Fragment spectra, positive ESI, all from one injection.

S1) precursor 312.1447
[67.0547, 6] C5H7+,
[70.0655, 8],
[81.0337, 6] C5H5O+,
[81.0701, 9] C6H9+,
[95.0493, 9] C6H7O+,
[95.0856, 12] C7H11+,
[108.0446, 6],
[112.1122, 14],
[147.0809, 6] C10H11O+,
[153.0547, 6] C8H9O3+,
[157.0652, 7] C11H9O+,
[169.0498, 11] C8H9O4+,
[171.0807, 11] C12H11O+,
[175.0755, 14] C11H11O2+,
[180.1027, 6] C10H14NO2+,
[181.0499, 11] C9H9O4+,
[183.0658, 23] C9H11O4+,
[189.0917, 12] C12H13O2+,
[197.0450, 8] C9H9O5+,
[199.0760, 26] C13H11O2+,
[203.0709, 22] C12H11O3+,
[203.1073, 10] C13H15O2+,
[217.0863, 62] C13H13O3+ (C2H9NO3 lost),
[218.0898, 7],
[221.0809, 6] C12H13O4+ (C3H9NO2 lost),
[227.0703, 17] C14H11O3+ (CH11NO3 lost),
[231.1017, 48] C14H15O3+ (CH7NO3 lost),
[232.1056, 8],
[233.0810, 8] C13H13O4+ (C2H9NO2 lost),
[235.0968, 11] C13H15O4+ (C2H7NO2 lost),
[245.0811, 44] C14H13O4+ (CH9NO2 lost),
[249.1123, 38] C14H17O4+ (CH5NO2 lost),
[259.0966, 46] C15H15O4+ (2 H2O + NH3 lost),
[277.1073, 100] C15H17O5+ (H2O + NH3 lost),
[278.1111, 18],
[295.1176, 19] C15H19O6+ (NH3 lost)
Call: Composition C15H22NO6+; not identified further. Retention 217 s.

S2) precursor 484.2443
[152.0709, 9] C8H10NO2+,
[164.0707, 3],
[166.0866, 13] C9H12NO2+,
[180.1023, 20] C10H14NO2+,
[194.0818, 5] C10H12NO3+,
[271.1445, 5] C16H19N2O2+,
[303.1705, 9] C17H23N2O3+,
[331.1656, 24] C18H23N2O4+,
[332.1688, 5],
[359.1605, 100] C19H23N2O5+,
[360.1639, 21]
Call: Ion C26H34N3O6+, likely [M+H]+ of C26H33N3O6; structure open. Class: Tetrapyrroles and derivatives. Retention 222 s.

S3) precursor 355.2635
[81.0701, 10] C6H9+,
[93.0700, 9] C7H9+,
[95.0856, 10] C7H11+,
[99.0442, 4] C5H7O2+,
[101.0600, 4] C5H9O2+,
[105.0701, 13] C8H9+,
[107.0857, 15] C8H11+,
[109.1014, 8] C8H13+,
[119.0859, 11] C9H11+,
[121.1015, 7] C9H13+,
[131.0859, 6] C10H11+,
[133.1016, 10] C10H13+,
[135.1172, 6] C10H15+,
[145.1016, 11] C11H13+,
[147.1171, 10] C11H15+,
[157.1014, 6] C12H13+,
[159.1171, 11] C12H15+,
[161.1326, 9] C12H17+,
[171.1172, 5] C13H15+,
[173.1329, 5] C13H17+,
[175.1484, 4] C13H19+,
[185.1331, 6] C14H17+,
[187.1483, 4] C14H19+,
[199.1488, 6] C15H19+,
[201.1645, 4] C15H21+,
[207.1384, 5] C13H19O2+,
[213.1642, 18] C16H21+,
[214.1675, 4],
[215.1795, 4] C16H23+,
[227.1796, 8] C17H23+,
[241.1953, 7] C18H25+,
[245.1533, 4] C16H21O2+,
[247.1697, 3] C16H23O2+,
[319.2425, 5] C24H31+ (2 H2O lost),
[337.2531, 6] C24H33O+ (H2O lost),
[355.2635, 100] C24H35O2+ (precursor)
Call: Composition C24H35O2+; not identified further. Class: Steroids and steroid derivatives. May be an in-source fragment. Retention 224 s.

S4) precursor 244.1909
[55.0548, 4],
[67.0546, 4],
[69.0703, 3],
[81.0701, 10] C6H9+,
[83.0857, 8] C6H11+,
[93.0699, 3],
[95.0857, 8] C7H11+,
[97.1013, 6] C7H13+,
[107.0857, 7] C8H11+,
[121.1015, 6] C9H13+,
[163.1483, 14] C12H19+ (CH7NO3 lost),
[173.1330, 5] C13H17+ (H9NO3 lost),
[180.1751, 29] C12H22N+ (CH2O2 + H2O lost),
[181.1591, 7] C12H21O+ (CH5NO2 lost),
[181.1786, 4],
[198.1859, 5] C12H24NO+ (CH2O2 lost),
[208.1701, 10] C13H22NO+ (2 H2O lost),
[226.1804, 100] C13H24NO2+ (H2O lost),
[227.1839, 14]
Call: Ion C13H26NO3+, likely [M+H]+ of C13H25NO3; structure open. Class: Fatty Acyls. Retention 229 s.
Structure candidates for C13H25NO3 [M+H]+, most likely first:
0.21 13-amino-13-oxotridecanoic acid, NC(=O)CCCCCCCCCCCC(=O)O (in silico)
0.79 none of these

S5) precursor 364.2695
[67.0548, 8] C5H7+,
[79.0546, 5] C6H7+,
[81.0338, 7] C5H5O+,
[81.0701, 18] C6H9+,
[91.8881, 5],
[91.8909, 4],
[93.0701, 7] C7H9+,
[95.0857, 12] C7H11+,
[105.0702, 5] C8H9+,
[107.0859, 9] C8H11+,
[109.1014, 13] C8H13+,
[119.0860, 6] C9H11+,
[121.1016, 15] C9H13+,
[131.0863, 7] C10H11+,
[133.1018, 8] C10H13+,
[135.1174, 8] C10H15+,
[140.0381, 4],
[145.1019, 6] C11H13+,
[147.1173, 10] C11H15+,
[149.0965, 6] C10H13O+,
[153.0914, 10] C9H13O2+,
[159.1172, 7] C12H15+,
[161.1330, 6] C12H17+,
[167.1073, 7] C10H15O2+,
[173.1180, 5] C9H17O3+,
[203.1289, 5] C10H19O4+,
[229.1960, 5] C17H25+,
[239.1801, 7],
[257.1906, 9],
[265.2172, 6] C17H29O2+ (CH9NO4 lost),
[275.2008, 59] C18H27O2+ (H11NO4 lost),
[276.2042, 16],
[293.2113, 100] C18H29O3+ (H9NO3 lost),
[294.2144, 19],
[311.2220, 30] C18H31O4+ (2 H2O + NH3 lost),
[312.2261, 7]
Call: Ion C18H38NO6+, likely [M+NH4]+ of C18H34O6; structure open. Class: Fatty Acyls. Retention 226 s.
Structure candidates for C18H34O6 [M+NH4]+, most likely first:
0.46 Phloionic acid, O=C(O)CCCCCCCC(O)C(O)CCCCCCCC(=O)O
0.54 none of these

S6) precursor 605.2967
[124.0761, 10] C7H10NO+,
[166.0863, 4],
[180.1022, 100] C10H14NO2+,
[181.1057, 10],
[243.1132, 4],
[273.1240, 3],
[285.1240, 7] C16H17N2O3+,
[287.1389, 4],
[299.1393, 59] C17H19N2O3+,
[300.1427, 11],
[301.1551, 9] C17H21N2O3+,
[303.1340, 9] C16H19N2O4+,
[303.1706, 32] C17H23N2O3+,
[304.1747, 5],
[305.1515, 5],
[359.1600, 6] C19H23N2O5+,
[452.2180, 8] C25H30N3O5+,
[462.2031, 12] C26H28N3O5+,
[463.2055, 4],
[480.2134, 25] C26H30N3O6+,
[481.2177, 10],
[587.2872, 5] C33H39N4O6+ (H2O lost)
Call: Ion C33H41N4O7+, likely [M+H]+ of C33H40N4O7; structure open. Class: Tetrapyrroles and derivatives. Retention 225 s.

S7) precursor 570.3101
[70.0655, 26] C4H8N+,
[81.0337, 12] C5H5O+,
[86.0966, 9] C5H12N+,
[91.8887, 15],
[93.0701, 9] C7H9+,
[107.0857, 9] C8H11+,
[109.1014, 8] C8H13+,
[116.0708, 9] C5H10NO2+,
[119.0859, 10] C9H11+,
[120.0811, 13] C8H10N+,
[121.0651, 17] C8H9O+,
[121.1013, 9] C9H13+,
[131.0860, 12] C10H11+,
[133.1015, 8] C10H13+,
[147.1175, 9] C11H15+,
[161.0963, 12] C11H13O+,
[161.1328, 18] C12H17+,
[165.0914, 10] C10H13O2+,
[166.0863, 9] C9H12NO2+,
[180.1021, 20] C10H14NO2+,
[185.1329, 8] C14H17+,
[255.2108, 51] C19H27+,
[303.1719, 11],
[353.1779, 29] C19H29O4S+,
[365.2844, 24] C26H37O+,
[383.2951, 11] C26H39O2+,
[394.3108, 26] C27H40NO+,
[412.3211, 100] C27H42NO2+,
[413.3244, 26],
[430.3311, 15] C27H44NO3+,
[454.3304, 8],
[472.3415, 13] C29H46NO4+ (H2O4S lost),
[492.2787, 8] C27H42NO5S+ (C2H6O3 lost),
[510.2908, 38] C27H44NO6S+ (C2H4O2 lost),
[511.2921, 19],
[570.3102, 22] C29H48NO8S+ (precursor)
Call: Ion C29H48NO8S+, likely [M+H]+ of C29H47NO8S; structure open. Class: Steroids and steroid derivatives. Retention 220 s.

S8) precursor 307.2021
[55.0548, 4],
[83.0858, 4] C6H11+,
[122.0967, 32] C8H12N+,
[126.0917, 7] C7H12NO+,
[164.1073, 12] C10H14NO+,
[182.1181, 100] C10H16NO2+,
[183.1216, 13],
[247.1808, 17] C15H23N2O+ (C2H4O2 lost),
[248.1840, 3],
[307.2019, 10] C17H27N2O3+ (precursor)
Call: Ion formula probably C17H27N2O3+. Retention 219 s.

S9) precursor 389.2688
[57.0704, 9] C4H9+,
[71.0859, 13] C5H11+,
[81.0701, 8] C6H9+,
[93.0701, 5] C7H9+,
[95.0857, 7] C7H11+,
[105.0701, 5] C8H9+,
[107.0857, 8] C8H11+,
[119.0859, 7] C9H11+,
[121.1014, 7] C9H13+,
[131.0859, 5] C10H11+,
[133.1016, 6] C10H13+,
[145.1016, 10] C11H13+,
[147.1172, 11] C11H15+,
[149.0236, 100] C8H5O3+,
[157.1013, 5] C12H13+,
[159.1171, 8] C12H15+,
[161.1328, 8] C12H17+,
[167.0342, 10] C8H7O4+,
[185.1329, 5] C14H17+,
[197.1325, 6] C15H17+,
[199.1487, 11] C15H19+,
[211.1482, 4] C16H19+,
[213.1641, 8] C16H21+,
[227.1433, 6] C16H19O+,
[243.1383, 4] C16H19O2+,
[245.1542, 6] C16H21O2+,
[307.2422, 8] C23H31+ (CH6O4 lost),
[325.2531, 19] C23H33O+ (CH2O2 + H2O lost),
[326.2570, 5],
[335.2373, 13] C24H31O+ (3 H2O lost),
[353.2478, 30] C24H33O2+ (2 H2O lost),
[354.2515, 9],
[355.2634, 14],
[371.2585, 21] C24H35O3+ (H2O lost),
[372.2617, 6],
[389.2690, 8] C24H37O4+ (precursor)
Call: Composition C24H37O4+; not identified further. May be an in-source fragment. Retention 229 s.

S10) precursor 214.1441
[67.0547, 5] C5H7+,
[69.0703, 8] C5H9+,
[70.0655, 40] C4H8N+,
[71.0860, 5] C5H11+,
[72.0811, 17] C4H10N+,
[79.0544, 5] C6H7+,
[81.0701, 25] C6H9+,
[83.0493, 4] C5H7O+,
[85.0652, 4],
[88.0759, 16] C4H10NO+,
[93.0702, 5] C7H9+,
[95.0857, 7] C7H11+,
[97.0650, 14] C6H9O+,
[100.1123, 11] C6H14N+,
[107.0855, 7] C8H11+,
[109.1014, 4] C8H13+,
[111.0807, 6] C7H11O+,
[112.0760, 7] C6H10NO+,
[116.0709, 100] C5H10NO2+ (C6H10O lost),
[118.0867, 5] C5H12NO2+ (C6H8O lost),
[121.1015, 6] C9H13+ (C2H7NO3 lost),
[123.0808, 6] C8H11O+ (C3H9NO2 lost),
[125.0968, 4],
[128.0710, 4] C6H10NO2+ (C5H10O lost),
[133.1017, 7] C10H13+ (CH7NO3 lost),
[144.1025, 4],
[150.0375, 10],
[151.1120, 5] C10H15O+ (CH5NO2 lost),
[154.1230, 5] C9H16NO+ (C2H4O2 lost),
[168.1023, 4] C9H14NO2+ (C2H6O lost),
[168.1385, 23] C10H18NO+ (CH2O2 lost),
[187.1122, 5],
[197.1179, 4] C11H17O3+ (NH3 lost),
[197.1536, 4],
[198.1500, 4],
[214.1442, 16] C11H20NO3+ (precursor)
Call: Ion C11H20NO3+, likely [M+H]+ of C11H19NO3; structure open. Class: Carboxylic acids and derivatives. Retention 199 s.
Structure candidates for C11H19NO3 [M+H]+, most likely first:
0.13 2-(hex-2-enoylamino)-3-methylbutanoic acid, CCCC=CC(=O)NC(C(=O)O)C(C)C (in silico)
0.03 1-(4-methylpentanoyl)pyrrolidine-2-carboxylic acid, CC(C)CCC(=O)N1CCCC1C(=O)O (in silico)
0.84 none of these

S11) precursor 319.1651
[69.0703, 8] C5H9+,
[81.0338, 15] C5H5O+,
[81.0702, 11] C6H9+,
[86.0965, 11] C5H12N+,
[93.0699, 8] C7H9+,
[95.0492, 9] C6H7O+,
[95.0856, 8] C7H11+,
[97.0650, 11] C6H9O+,
[99.0442, 9] C5H7O2+,
[107.0858, 7] C8H11+,
[113.0599, 13] C6H9O2+,
[119.0859, 10] C9H11+,
[120.0812, 9] C8H10N+,
[121.1016, 20] C9H13+,
[124.0761, 10] C7H10NO+,
[126.0919, 8] C7H12NO+,
[137.0967, 7] C9H13O+,
[143.0711, 9] C7H11O3+,
[148.0761, 93] C9H10NO+,
[163.1485, 8] C12H19+,
[166.0866, 100] C9H12NO2+,
[167.0903, 11],
[167.1071, 15] C10H15O2+,
[176.0713, 8] C10H10NO2+,
[188.0713, 9] C11H10NO2+,
[189.0664, 9] C10H9N2O2+,
[194.0818, 57] C10H12NO3+,
[203.0710, 14] C12H11O3+,
[231.1496, 10] C14H19N2O+ (C3H4O3 lost),
[257.1175, 8] C16H17O3+ (CH6N2O lost),
[258.1127, 8] C15H16NO3+ (C2H7NO lost),
[273.1602, 21] C16H21N2O2+ (CH2O2 lost),
[301.1059, 9],
[301.1563, 22] C17H21N2O3+ (H2O lost),
[304.1183, 8],
[319.1657, 13] C17H23N2O4+ (precursor)
Call: Ion C17H23N2O4+, likely [M+H]+ of C17H22N2O4; structure open. Retention 204 s.
Structure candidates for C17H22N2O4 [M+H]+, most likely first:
0.45 CCc1c(Cc2[nH]c(C(=O)O)c(C)c2CC)[nH]c(C(=O)O)c1C
0.05 CCc1c(Cc2[nH]c(C(=O)O)c(CC)c2C)[nH]c(C(=O)O)c1C
0.50 none of these

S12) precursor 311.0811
[68.0499, 3],
[92.0495, 14] C6H6N+,
[108.0445, 32] C6H6NO+,
[109.0480, 2],
[110.0602, 3] C6H8NO+,
[154.0614, 3] C6H8N3O2+,
[155.0692, 5],
[156.0116, 64] C6H6NO2S+,
[156.0769, 72] C6H10N3O2+,
[157.0150, 4],
[157.0802, 5],
[173.0587, 3],
[218.0232, 10] C6H8N3O4S+ (C6H7N lost),
[230.0801, 3],
[245.1035, 20] C12H13N4O2+ (H2O2S lost),
[246.1072, 2],
[311.0811, 100] C12H15N4O4S+ (precursor)
Call: [M+H]+, C12H14N4O4S, COc1cc(NS(=O)(=O)c2ccc(N)cc2)nc(OC)n1, Sulfadimethoxine [level 2] The spectrum does not separate it from Sulfadoxine (COc1ncnc(NS(=O)(=O)c2ccc(N)cc2)c1OC). Class: Benzenoids / Benzene and substituted derivatives. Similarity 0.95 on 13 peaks. Retention 202 s.

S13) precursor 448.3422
[69.0702, 6] C5H9+,
[70.0655, 21] C4H8N+,
[71.0495, 7] C4H7O+,
[72.0811, 7] C4H10N+,
[81.0338, 20] C5H5O+,
[81.0702, 7] C6H9+,
[86.0967, 27] C5H12N+,
[91.8897, 15],
[95.0494, 6] C6H7O+,
[95.0856, 7] C7H11+,
[102.0553, 6] C4H8NO2+,
[110.0716, 8],
[116.0709, 12] C5H10NO2+,
[120.0812, 12] C8H10N+,
[121.1017, 7] C9H13+,
[124.0762, 11] C7H10NO+,
[128.0712, 6] C6H10NO2+,
[136.0621, 7],
[136.0761, 6] C8H10NO+,
[137.0602, 7] C8H9O2+,
[166.0866, 11] C9H12NO2+,
[180.1024, 44] C10H14NO2+,
[192.1023, 6] C11H14NO2+,
[197.0604, 8] C13H9O2+,
[207.0653, 6] C11H11O4+,
[257.0815, 20],
[273.2217, 8] C19H29O+,
[303.1706, 19],
[309.1245, 8],
[324.1476, 11],
[326.1558, 6],
[343.1658, 9],
[400.7854, 6],
[430.3321, 100] C27H44NO3+ (H2O lost),
[431.3360, 27],
[448.3420, 7] C27H46NO4+ (precursor)
Call: Composition C27H46NO4+; not identified further. Retention 199 s.

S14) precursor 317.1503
[81.0338, 6] C5H5O+,
[81.0701, 6] C6H9+,
[83.0857, 3],
[95.0491, 4] C6H7O+,
[95.0857, 4] C7H11+,
[119.0859, 3],
[121.1016, 4],
[124.0762, 4],
[137.0601, 3],
[137.0967, 3],
[143.0495, 4] C10H7O+,
[148.0760, 5] C9H10NO+,
[152.0711, 7] C8H10NO2+,
[166.0867, 5] C9H12NO2+,
[171.0443, 5] C11H7O2+,
[174.0919, 4] C11H12NO+,
[192.1024, 29] C11H14NO2+,
[194.1185, 12] C11H16NO2+,
[201.0552, 71] C12H9O3+,
[226.1232, 4],
[229.1338, 100] C14H17N2O+ (C3H4O3 lost),
[230.1376, 11],
[243.1496, 6] C15H19N2O+ (C2H2O3 lost),
[245.1285, 4],
[255.1495, 14] C16H19N2O+ (CH2O3 lost),
[256.1533, 5],
[257.1287, 54] C15H17N2O2+ (C2H4O2 lost),
[258.1319, 8],
[271.1443, 50] C16H19N2O2+ (CH2O2 lost),
[272.1486, 9],
[281.1748, 4],
[289.1549, 73] C16H21N2O3+ (CO lost),
[290.1583, 12],
[299.1395, 46] C17H19N2O3+ (H2O lost),
[300.1426, 8],
[317.1501, 20] C17H21N2O4+ (precursor)
Call: Ion C17H21N2O4+, likely [M+H]+ of C17H20N2O4; structure open. Retention 226 s.

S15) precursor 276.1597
[67.0546, 1] C5H7+,
[69.0702, 3] C5H9+,
[81.0337, 3] C5H5O+,
[81.0701, 3] C6H9+,
[84.0811, 2] C5H10N+,
[86.0966, 19] C5H12N+,
[91.0544, 2] C7H7+,
[91.8903, 2],
[95.0856, 2] C7H11+,
[97.0649, 2] C6H9O+,
[105.0701, 1] C8H9+,
[107.0857, 3] C8H11+,
[109.1014, 2] C8H13+,
[112.0759, 6] C6H10NO+,
[121.1014, 1] C9H13+,
[123.0444, 29] C7H7O2+,
[128.1072, 2] C7H14NO+,
[135.0809, 1] C9H11O+,
[137.0603, 2] C8H9O2+,
[138.0919, 8] C8H12NO+,
[139.0951, 1],
[141.0737, 2],
[149.0602, 5] C9H9O2+,
[152.1072, 1] C9H14NO+,
[153.1150, 1],
[154.1228, 5] C9H16NO+,
[155.0892, 1],
[161.0962, 2] C11H13O+,
[175.0751, 1] C11H11O2+,
[201.0951, 1],
[223.1330, 2] C13H19O3+ (C3H3N lost),
[232.1329, 2] C14H18NO2+ (C2H4O lost),
[241.1438, 3],
[259.0966, 2],
[260.1292, 2] C15H18NO3+ (CH4 lost),
[276.1597, 100] C16H22NO3+ (precursor)
Call: Ion C16H22NO3+, likely [M+H]+ of C16H21NO3; structure open. Retention 212 s.
Structure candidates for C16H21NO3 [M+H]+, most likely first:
0.18 O=C(C=CCCc1ccc(O)c(O)c1)N1CCCCC1 (in silico)
0.82 none of these

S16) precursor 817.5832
[107.0856, 4],
[133.1015, 3],
[145.1016, 4],
[147.1171, 5] C11H15+,
[159.1169, 5] C12H15+,
[199.1488, 3],
[213.1641, 7] C16H21+,
[227.1796, 3],
[241.1951, 4] C18H25+,
[245.1536, 3],
[319.2422, 5] C24H31+,
[337.2530, 9] C24H33O+,
[355.2635, 100] C24H35O2+,
[356.2668, 24],
[373.2739, 29] C24H37O3+,
[374.2773, 7]
Call: Composition C48H81O10+; not identified further. Class: Steroids and steroid derivatives. Retention 226 s.
Structure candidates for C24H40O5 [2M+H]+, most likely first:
0.30 cholic acid, CC(CCC(=O)O)C1CCC2C3C(O)CC4CC(O)CCC4(C)C3CC(O)C12C
0.70 none of these

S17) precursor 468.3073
[52.0338, 5],
[67.0546, 4] C5H7+,
[69.0703, 3],
[70.0655, 3] C4H8N+,
[71.0495, 3],
[81.0337, 5] C5H5O+,
[81.0701, 3] C6H9+,
[83.0606, 4] C4H7N2+,
[86.0966, 5] C5H12N+,
[93.0700, 3],
[95.0605, 7] C5H7N2+,
[95.0856, 4] C7H11+,
[109.1015, 7] C8H13+,
[110.0715, 78] C5H8N3+,
[111.0749, 3],
[112.0872, 8] C5H10N3+,
[116.0709, 3],
[120.0811, 3],
[121.1016, 3],
[124.0761, 4] C7H10NO+,
[125.0965, 2],
[135.1172, 3],
[156.0770, 56] C6H10N3O2+,
[157.0802, 5],
[166.0864, 2],
[180.1024, 13] C10H14NO2+,
[181.0980, 3],
[285.1596, 4],
[301.1551, 5],
[343.1643, 6],
[344.1746, 27],
[345.1453, 16],
[345.1783, 7],
[422.3020, 17] C23H40N3O4+ (CH2O2 lost),
[423.3072, 5],
[468.3073, 100] C24H42N3O6+ (precursor)
Call: Ion C24H42N3O6+, likely [M+H]+ of C24H41N3O6; structure open. Retention 197 s.

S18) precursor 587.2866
[86.0967, 4] C5H12N+,
[91.8894, 7],
[121.0888, 4],
[166.0866, 4],
[180.1023, 7] C10H14NO2+,
[211.1237, 4],
[283.1447, 5] C17H19N2O2+,
[297.1235, 21] C17H17N2O3+,
[299.1396, 22] C17H19N2O3+,
[301.1550, 9] C17H21N2O3+,
[331.1676, 19] C21H21N3O+•,
[332.1725, 4],
[333.1843, 9],
[344.1759, 36] C22H22N3O+,
[345.1797, 8],
[346.1919, 46] C22H24N3O+,
[347.1950, 5],
[348.2074, 22] C22H26N3O+,
[360.2076, 43] C23H26N3O+,
[361.2111, 15],
[390.1818, 14] C23H24N3O3+,
[391.1856, 5],
[392.1973, 6] C23H26N3O3+,
[403.1894, 8],
[404.1966, 28] C24H26N3O3+,
[405.2013, 13],
[406.2139, 9] C24H28N3O3+,
[419.2206, 15] C25H29N3O3+•,
[420.2252, 5],
[421.2375, 10] C27H33O4+,
[445.2011, 5] C28H29O5+,
[462.2029, 100] C26H28N3O5+,
[463.2091, 80],
[464.2173, 72] C26H30N3O5+,
[465.2255, 19] C26H31N3O5+•,
[587.2868, 16] C33H39N4O6+ (precursor)
Call: Ion C33H39N4O6+, likely [M+H]+ of C33H38N4O6; structure open. Class: Tetrapyrroles and derivatives. Retention 228 s.
Structure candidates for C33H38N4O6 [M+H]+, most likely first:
0.30 C=CC1=C(C)C(Cc2[nH]c(C=c3[nH]c(=CC4=NC(=O)C(C)C4=CC)c(C)c3CCC(=O)O)c(CCC(=O)O)c2C)NC1=O
0.70 none of these

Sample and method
Sample origin: Homo sapiens
Acquired on: Q Exactive
Preparation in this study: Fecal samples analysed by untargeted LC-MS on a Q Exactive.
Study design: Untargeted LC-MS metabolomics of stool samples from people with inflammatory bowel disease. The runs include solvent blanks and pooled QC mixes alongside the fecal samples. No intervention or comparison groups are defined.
Material: feces
Clinical group: inflammatory bowel disease
Project: IBD Stool Samples Metabolomics
